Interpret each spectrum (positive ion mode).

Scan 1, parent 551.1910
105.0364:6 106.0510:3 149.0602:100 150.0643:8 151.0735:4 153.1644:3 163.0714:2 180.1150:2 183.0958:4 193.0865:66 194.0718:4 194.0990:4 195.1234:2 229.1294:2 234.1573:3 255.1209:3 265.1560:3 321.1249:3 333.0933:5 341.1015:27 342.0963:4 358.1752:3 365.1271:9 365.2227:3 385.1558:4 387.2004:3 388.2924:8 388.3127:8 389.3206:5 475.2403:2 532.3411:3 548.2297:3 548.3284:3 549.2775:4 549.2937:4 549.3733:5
C30H31O10+; most likely C30H30O10 as [M+H]+. No structure assigned. Retention time: 6.0 min.
Possible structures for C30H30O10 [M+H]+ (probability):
  O=C(OCCOCCOC(=O)c1ccccc1C(=O)OCCOCCOC(=O)c1ccccc1)c1ccccc1 (in silico) 22%
  other 78%
Annotated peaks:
  149.0602 C9H9O2+
  151.0735 C9H11O2+
  193.0865 C11H13O3+
  333.0933 C17H17O7+
  341.1015 C19H17O6+
  365.1271 C18H21O8+
  385.1558 C29H21O+

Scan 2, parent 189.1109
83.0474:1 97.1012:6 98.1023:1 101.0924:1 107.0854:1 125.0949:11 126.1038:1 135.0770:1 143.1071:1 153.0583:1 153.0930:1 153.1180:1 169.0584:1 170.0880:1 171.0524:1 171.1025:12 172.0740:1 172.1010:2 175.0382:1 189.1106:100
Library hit: Azelaic acid; C9H16O4; [M+H]+; O=C(O)CCCCCCCC(=O)O. Shorthand FA 9:1;O2. Retention time: 3.1 min.
Annotated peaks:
  83.0474 C5H7O+
  97.1012 C7H13+
  107.0854 C8H11+
  125.0949 C8H13O+
  143.1071 C8H15O2+
  171.1025 C9H15O3+
  189.1106 C9H17O4+ (precursor)

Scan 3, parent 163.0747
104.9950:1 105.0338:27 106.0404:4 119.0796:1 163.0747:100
Composition C10H11O2+; not identified further. Retention time: 5.9 min.
Annotated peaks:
  105.0338 C7H5O+
  163.0747 C10H11O2+ (precursor)

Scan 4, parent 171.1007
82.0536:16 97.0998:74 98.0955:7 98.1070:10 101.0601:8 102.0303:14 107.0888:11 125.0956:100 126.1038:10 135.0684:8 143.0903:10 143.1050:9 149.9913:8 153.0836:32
Composition C9H15O3+; not identified further. Retention time: 3.1 min.
Possible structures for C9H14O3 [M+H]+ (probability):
  3-butyl-3-methyloxolane-2,5-dione, CCCCC1(C)CC(=O)OC1=O 5%
  3,3,4,4-tetramethyloxane-2,6-dione, CC1(C)CC(=O)OC(=O)C1(C)C 5%
  3-methyl-3-propyloxane-2,6-dione, CCCC1(C)CCC(=O)OC1=O 3%
  other 87%
Annotated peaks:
  97.0998 C7H13+
  101.0601 C5H9O2+
  125.0956 C8H13O+
  143.1050 C8H15O2+

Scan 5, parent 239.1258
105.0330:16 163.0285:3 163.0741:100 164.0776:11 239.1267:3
C13H19O4+; most likely C13H18O4 as [M+H]+. No structure assigned. Retention time: 4.0 min.
Possible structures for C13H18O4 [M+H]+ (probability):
  1-(2-hydroxypropoxy)propan-2-yl benzoate, CC(O)COCC(C)OC(=O)c1ccccc1 30%
  3-(3-hydroxypropoxy)propyl benzoate, O=C(OCCCOCCCO)c1ccccc1 12%
  2-(2-hydroxypropoxy)propyl benzoate, CC(O)COC(C)COC(=O)c1ccccc1 6%
  1-(1-hydroxypropan-2-yloxy)propan-2-yl benzoate, CC(CO)OCC(C)OC(=O)c1ccccc1 6%
  2-(1-hydroxypropan-2-yloxy)propyl benzoate, CC(CO)OC(C)COC(=O)c1ccccc1 3%
  other 43%
Annotated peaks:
  105.0330 C7H5O+
  163.0741 C10H11O2+
  239.1267 C13H19O4+ (precursor)

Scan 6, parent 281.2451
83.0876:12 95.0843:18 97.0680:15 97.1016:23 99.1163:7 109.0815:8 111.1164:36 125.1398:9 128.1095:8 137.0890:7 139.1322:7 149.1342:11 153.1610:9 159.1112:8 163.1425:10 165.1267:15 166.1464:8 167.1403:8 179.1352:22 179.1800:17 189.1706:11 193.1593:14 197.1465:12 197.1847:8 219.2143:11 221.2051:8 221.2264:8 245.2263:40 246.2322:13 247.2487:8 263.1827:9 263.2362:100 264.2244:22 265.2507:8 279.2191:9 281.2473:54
Composition C18H33O2+; not identified further. Retention time: 7.3 min.
Annotated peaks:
  95.0843 C7H11+
  97.1016 C7H13+
  99.1163 C7H15+
  111.1164 C8H15+
  149.1342 C11H17+
  165.1267 C11H17O+
  179.1800 C13H23+
  193.1593 C13H21O+
  221.2264 C16H29+
  245.2263 C18H29+
  263.2362 C18H31O+
  281.2473 C18H33O2+ (precursor)

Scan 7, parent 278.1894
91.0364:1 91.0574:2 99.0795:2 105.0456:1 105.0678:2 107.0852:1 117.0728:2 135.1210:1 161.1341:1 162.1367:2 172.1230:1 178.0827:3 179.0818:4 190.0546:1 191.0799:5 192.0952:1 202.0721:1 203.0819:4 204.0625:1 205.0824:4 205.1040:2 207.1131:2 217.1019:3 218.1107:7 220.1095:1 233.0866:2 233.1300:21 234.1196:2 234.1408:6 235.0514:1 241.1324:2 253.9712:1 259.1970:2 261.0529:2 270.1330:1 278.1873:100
Composition C20H24N+; not identified further. Retention time: 4.2 min.
Annotated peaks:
  107.0852 C8H11+
  161.1341 C12H17+
  220.1095 C16H14N+
  233.1300 C18H17+
  278.1873 C20H24N+ (precursor)

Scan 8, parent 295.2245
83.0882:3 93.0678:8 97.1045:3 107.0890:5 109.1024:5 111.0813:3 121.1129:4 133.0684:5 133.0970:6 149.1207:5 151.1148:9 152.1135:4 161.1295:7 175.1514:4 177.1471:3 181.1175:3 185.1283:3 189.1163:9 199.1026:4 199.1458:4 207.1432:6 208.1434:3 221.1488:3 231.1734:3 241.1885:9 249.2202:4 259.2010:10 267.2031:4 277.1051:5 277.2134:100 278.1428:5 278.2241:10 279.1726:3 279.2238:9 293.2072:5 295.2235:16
C18H31O3+; most likely C18H30O3 as [M+H]+. No structure assigned. Class: Fatty Acyls. Retention time: 6.2 min.
Annotated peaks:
  109.1024 C8H13+
  249.2202 C17H29O+
  277.2134 C18H29O2+
  295.2235 C18H31O3+ (precursor)

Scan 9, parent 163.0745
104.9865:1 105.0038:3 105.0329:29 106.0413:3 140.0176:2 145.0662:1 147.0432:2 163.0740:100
Composition C10H11O2+; not identified further. May be an in-source fragment. Retention time: 4.0 min.
Annotated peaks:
  105.0329 C7H5O+
  145.0662 C10H9O+
  147.0432 C9H7O2+
  163.0740 C10H11O2+ (precursor)

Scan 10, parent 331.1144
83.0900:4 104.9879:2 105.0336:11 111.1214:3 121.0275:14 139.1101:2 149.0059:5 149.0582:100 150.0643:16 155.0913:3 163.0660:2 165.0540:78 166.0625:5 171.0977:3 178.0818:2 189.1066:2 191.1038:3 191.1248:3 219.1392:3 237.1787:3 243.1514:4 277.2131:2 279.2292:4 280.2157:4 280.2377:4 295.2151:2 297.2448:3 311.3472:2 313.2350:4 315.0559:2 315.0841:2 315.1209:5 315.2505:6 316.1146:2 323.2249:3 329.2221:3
C18H19O6+; most likely C18H18O6 as [M+H]+. No structure assigned. Retention time: 5.6 min.
Possible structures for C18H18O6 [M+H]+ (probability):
  O=C(OCCOCCOC(=O)c1ccc(O)cc1)c1ccccc1 (in silico) 17%
  O=C(OCCOCCOC(=O)c1ccccc1O)c1ccccc1 (in silico) 6%
  other 77%
Annotated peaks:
  105.0336 C7H5O+
  121.0275 C7H5O2+
  149.0582 C9H9O2+
  165.0540 C9H9O3+

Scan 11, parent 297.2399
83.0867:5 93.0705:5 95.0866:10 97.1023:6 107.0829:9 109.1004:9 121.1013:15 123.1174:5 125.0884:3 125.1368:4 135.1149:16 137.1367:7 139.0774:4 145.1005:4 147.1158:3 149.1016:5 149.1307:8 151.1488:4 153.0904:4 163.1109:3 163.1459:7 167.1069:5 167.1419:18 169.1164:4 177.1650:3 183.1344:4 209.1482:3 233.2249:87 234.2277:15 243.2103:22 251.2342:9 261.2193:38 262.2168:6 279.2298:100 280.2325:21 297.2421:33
C18H33O3+; most likely C18H32O3 as [M+H]+. No structure assigned. Retention time: 6.5 min.
Annotated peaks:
  83.0867 C6H11+
  93.0705 C7H9+
  95.0866 C7H11+
  97.1023 C7H13+
  109.1004 C8H13+
  121.1013 C9H13+
  123.1174 C9H15+
  135.1149 C10H15+
  149.1307 C11H17+
  151.1488 C11H19+
  167.1069 C10H15O2+
  167.1419 C11H19O+
  233.2249 C17H29+
  243.2103 C18H27+
  251.2342 C17H31O+
  261.2193 C18H29O+
  279.2298 C18H31O2+
  297.2421 C18H33O3+ (precursor)

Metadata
Source given for the study: environmental samples
Acquired on: maXis
Material: soil swab near human cadaver
Treatment: cadaver decomposition
Setting: temperate forest facility
Method: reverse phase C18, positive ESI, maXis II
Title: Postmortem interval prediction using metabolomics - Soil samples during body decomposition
